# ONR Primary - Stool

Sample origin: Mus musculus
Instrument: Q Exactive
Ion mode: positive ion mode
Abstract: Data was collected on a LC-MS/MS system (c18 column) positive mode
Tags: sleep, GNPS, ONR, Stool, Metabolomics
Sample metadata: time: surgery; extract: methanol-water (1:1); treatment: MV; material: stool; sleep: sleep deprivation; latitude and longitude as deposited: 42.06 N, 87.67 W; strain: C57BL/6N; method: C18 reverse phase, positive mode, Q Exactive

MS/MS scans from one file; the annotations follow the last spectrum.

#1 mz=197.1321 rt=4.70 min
(83.8666, 24)
(91.0541, 147) C7H7+
(95.0488, 42)
(95.0853, 33) C7H11+
(113.9637, 118)
(115.9639, 44)
(118.0544, 27)
(155.0856, 160) C12H11+
(169.1006, 53) C13H13+
(182.1087, 200) C14H14+•
(197.1325, 999) C15H17+ precursor
#2 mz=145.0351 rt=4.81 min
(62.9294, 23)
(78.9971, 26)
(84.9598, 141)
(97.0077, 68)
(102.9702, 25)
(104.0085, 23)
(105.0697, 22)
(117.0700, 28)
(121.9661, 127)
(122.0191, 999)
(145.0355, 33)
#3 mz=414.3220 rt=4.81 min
(60.0811, 133) C3H10N+
(81.0702, 161) C6H9+
(83.0857, 92) C6H11+
(85.0285, 999) C4H5O2+
(95.0856, 89) C7H11+
(107.0852, 122) C8H11+
(109.1011, 163) C8H13+
(118.0863, 83) C5H12NO2+
(121.1010, 82) C9H13+
(161.1330, 161) C12H17+
(242.2115, 715) C14H28NO2+
(271.2057, 155)
(272.1851, 763) C14H26NO4+
(414.3216, 860) C23H44NO5+ precursor

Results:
1 (197.1321): Ion formula C15H17+; adduct and structure open. This ion alone may not settle the call.
2 (145.0351): Unknown.
3 (414.3220): [M+H]+ of CAR 16:1;O, C23H43NO5 (rule-based lipid annotation).
